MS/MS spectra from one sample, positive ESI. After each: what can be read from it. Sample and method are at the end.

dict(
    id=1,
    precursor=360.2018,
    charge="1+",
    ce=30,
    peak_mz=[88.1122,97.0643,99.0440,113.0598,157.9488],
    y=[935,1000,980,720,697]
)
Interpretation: Ion formula C17H30NO7+; adduct and structure open. Another ion of the same compound would help confirm this. Estimated probability 0.92. Observed at 2.9 min.
Peak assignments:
- 88.1122 C5H14N+
- 97.0643 C6H9O+
- 99.0440 C5H7O2+
- 113.0598 C6H9O2+

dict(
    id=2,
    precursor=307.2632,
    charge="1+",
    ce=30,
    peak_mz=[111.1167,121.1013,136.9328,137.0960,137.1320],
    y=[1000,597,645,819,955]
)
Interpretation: Ion formula C20H35O2+; adduct and structure open. Estimated probability 0.98. Observed at 2.9 min.
Peak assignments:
- 111.1167 C8H15+
- 121.1013 C9H13+
- 137.0960 C9H13O+
- 137.1320 C10H17+

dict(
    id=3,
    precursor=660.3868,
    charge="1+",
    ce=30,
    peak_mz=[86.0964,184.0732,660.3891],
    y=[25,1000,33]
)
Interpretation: Ion formula C33H59NO10P+; adduct and structure open. Estimated probability 0.97. Observed at 2.9 min.
Peak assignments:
- 184.0732 C5H15NO4P+
- 660.3891 C33H59NO10P+ (precursor)

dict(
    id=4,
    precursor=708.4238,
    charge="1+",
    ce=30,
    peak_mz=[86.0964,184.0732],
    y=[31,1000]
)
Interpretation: Not annotated. Observed at 2.9 min.

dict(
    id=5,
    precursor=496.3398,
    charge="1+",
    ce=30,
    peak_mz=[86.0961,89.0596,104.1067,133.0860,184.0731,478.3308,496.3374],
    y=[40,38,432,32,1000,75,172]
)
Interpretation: lysophosphatidylcholine; LPC 16:0; C24H50NO7P; [M+H]+. Observed at 2.9 min.
Peak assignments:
- 86.0961 C5H12N+
- 104.1067 C5H14NO+
- 184.0731 C5H15NO4P+
- 496.3374 C24H51NO7P+ (precursor)

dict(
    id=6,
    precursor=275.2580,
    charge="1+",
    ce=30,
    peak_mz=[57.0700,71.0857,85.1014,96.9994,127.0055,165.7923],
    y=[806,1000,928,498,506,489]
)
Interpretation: Ion formula C16H35O3+; adduct and structure open. Estimated probability 0.94. Observed at 2.9 min.
Peak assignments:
- 57.0700 C4H9+
- 71.0857 C5H11+
- 85.1014 C6H13+

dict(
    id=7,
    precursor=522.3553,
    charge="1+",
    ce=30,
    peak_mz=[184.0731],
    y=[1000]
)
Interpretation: Ion formula C26H53NO7P+; adduct and structure open. Estimated probability 1.00. Observed at 2.9 min.
Peak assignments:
- 184.0731 C5H15NO4P+

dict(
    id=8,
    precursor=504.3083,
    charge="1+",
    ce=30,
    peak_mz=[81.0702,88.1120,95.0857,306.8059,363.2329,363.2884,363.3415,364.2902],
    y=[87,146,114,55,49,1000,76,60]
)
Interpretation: [M+H]+ of LPE 20:3, C25H46NO7P (rule-based lipid annotation). Observed at 2.9 min.
Peak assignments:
- 81.0702 C6H9+
- 88.1120 C5H14N+
- 95.0857 C7H11+
- 363.2884 C23H39O3+

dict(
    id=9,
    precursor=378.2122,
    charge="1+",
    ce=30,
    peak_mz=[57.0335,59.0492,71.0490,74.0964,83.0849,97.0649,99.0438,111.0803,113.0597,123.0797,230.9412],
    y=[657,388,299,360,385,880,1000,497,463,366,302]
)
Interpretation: Ion formula C17H32NO8+; adduct and structure open. Estimated probability 0.98. Observed at 3.0 min.
Peak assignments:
- 57.0335 C3H5O+
- 59.0492 C3H7O+
- 71.0490 C4H7O+
- 83.0849 C6H11+
- 97.0649 C6H9O+
- 99.0438 C5H7O2+
- 111.0803 C7H11O+
- 113.0597 C6H9O2+
- 123.0797 C8H11O+

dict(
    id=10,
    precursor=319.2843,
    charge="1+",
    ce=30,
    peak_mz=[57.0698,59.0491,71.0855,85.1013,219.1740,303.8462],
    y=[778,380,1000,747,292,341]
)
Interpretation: Ion C18H39O4+, likely [M+H]+ of C18H38O4; structure open. Class: Organooxygen compounds. Estimated probability 0.95. Observed at 2.9 min.
Peak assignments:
- 57.0698 C4H9+
- 59.0491 C3H7O+
- 71.0855 C5H11+
- 85.1013 C6H13+

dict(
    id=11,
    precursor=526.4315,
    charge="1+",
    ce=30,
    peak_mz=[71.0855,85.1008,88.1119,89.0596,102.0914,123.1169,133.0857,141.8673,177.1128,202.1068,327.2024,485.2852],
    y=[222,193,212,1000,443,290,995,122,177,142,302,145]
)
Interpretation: Ion formula C27H60NO8+; adduct and structure open. Class: Organooxygen compounds. Estimated probability 0.99. Observed at 2.9 min.
Peak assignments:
- 71.0855 C5H11+
- 85.1008 C6H13+
- 123.1169 C9H15+
- 202.1068 C9H16NO4+

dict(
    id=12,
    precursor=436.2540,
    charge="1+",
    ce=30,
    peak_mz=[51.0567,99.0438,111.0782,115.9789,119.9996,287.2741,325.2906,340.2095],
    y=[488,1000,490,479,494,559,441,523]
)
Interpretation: No annotation. Observed at 3.0 min.

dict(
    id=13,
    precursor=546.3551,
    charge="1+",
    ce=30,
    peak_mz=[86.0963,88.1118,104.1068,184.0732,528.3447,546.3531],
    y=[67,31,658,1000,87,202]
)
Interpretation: Fragments are those of a lysophosphatidylcholine. Mass fits LPC 20:3, C28H52NO7P, as [M+H]+. Observed at 3.0 min.
Peak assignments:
- 86.0963 C5H12N+
- 104.1068 C5H14NO+
- 184.0732 C5H15NO4P+
- 528.3447 C28H51NO6P+
- 546.3531 C28H53NO7P+ (precursor)

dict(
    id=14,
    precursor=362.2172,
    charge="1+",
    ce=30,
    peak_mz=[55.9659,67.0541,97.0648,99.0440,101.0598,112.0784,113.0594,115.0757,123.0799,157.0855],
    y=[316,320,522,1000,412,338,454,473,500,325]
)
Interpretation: Ion formula C17H32NO7+; adduct and structure open. Estimated probability 0.97. Observed at 2.9 min.
Peak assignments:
- 67.0541 C5H7+
- 97.0648 C6H9O+
- 99.0440 C5H7O2+
- 101.0598 C5H9O2+
- 113.0594 C6H9O2+
- 115.0757 C6H11O2+
- 123.0799 C8H11O+
- 157.0855 C8H13O3+
Candidates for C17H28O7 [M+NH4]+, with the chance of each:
- [6-oxo-6-(2-prop-2-enoyloxyethoxy)hexyl] 6-hydroxyhexanoate, C=CC(=O)OCCOC(=O)CCCCCOC(=O)CCCCCO (11%)
- C=CC(=O)OCCCOC(C1COC(C)(C)O1)C1COC(C)(C)O1 (4%)
- something else (85%)

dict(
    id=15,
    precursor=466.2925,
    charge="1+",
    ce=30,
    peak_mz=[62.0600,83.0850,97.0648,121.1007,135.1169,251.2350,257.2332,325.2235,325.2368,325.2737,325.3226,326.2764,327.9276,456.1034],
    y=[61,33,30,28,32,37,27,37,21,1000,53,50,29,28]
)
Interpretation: LPE 17:1, C22H44NO7P, [M+H]+; lysophosphatidylethanolamine by its class-specific fragments. The chain is known only by its carbons and double bonds. Observed at 2.9 min.
Peak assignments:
- 62.0600 C2H8NO+
- 325.2737 C20H37O3+

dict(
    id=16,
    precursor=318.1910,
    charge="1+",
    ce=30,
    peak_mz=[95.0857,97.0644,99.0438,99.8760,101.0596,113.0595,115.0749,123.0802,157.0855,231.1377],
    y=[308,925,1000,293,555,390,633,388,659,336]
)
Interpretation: Tentative composition C15H28NO6+. Estimated probability 0.87. Observed at 2.9 min.
Peak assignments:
- 95.0857 C7H11+
- 97.0644 C6H9O+
- 99.0438 C5H7O2+
- 101.0596 C5H9O2+
- 113.0595 C6H9O2+
- 115.0749 C6H11O2+
- 123.0802 C8H11O+
- 157.0855 C8H13O3+

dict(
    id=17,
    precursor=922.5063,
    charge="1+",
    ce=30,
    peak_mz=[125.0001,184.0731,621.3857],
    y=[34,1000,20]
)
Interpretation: Unassigned. Observed at 2.9 min.

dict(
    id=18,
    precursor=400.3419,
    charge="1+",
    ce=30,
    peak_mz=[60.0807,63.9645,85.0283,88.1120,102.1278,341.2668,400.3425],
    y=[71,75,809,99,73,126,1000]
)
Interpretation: acylcarnitine; CAR 16:0; C23H45NO4; [M+H]+. Observed at 3.0 min.
Peak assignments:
- 60.0807 C3H10N+
- 85.0283 C4H5O2+
- 88.1120 C5H14N+
- 102.1278 C6H16N+
- 400.3425 C23H46NO4+ (precursor)

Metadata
Organism: Caenorhabditis elegans
Acquired on: Thermo Orbitrap ID-X Tribrid
Time: day 1 adult
Method: positive mode lipidomics, C18
Material: whole worms (day 1 adults)
Genotype: wild type
Medium: NGM plates with OP50, 51 mM NaCl
Run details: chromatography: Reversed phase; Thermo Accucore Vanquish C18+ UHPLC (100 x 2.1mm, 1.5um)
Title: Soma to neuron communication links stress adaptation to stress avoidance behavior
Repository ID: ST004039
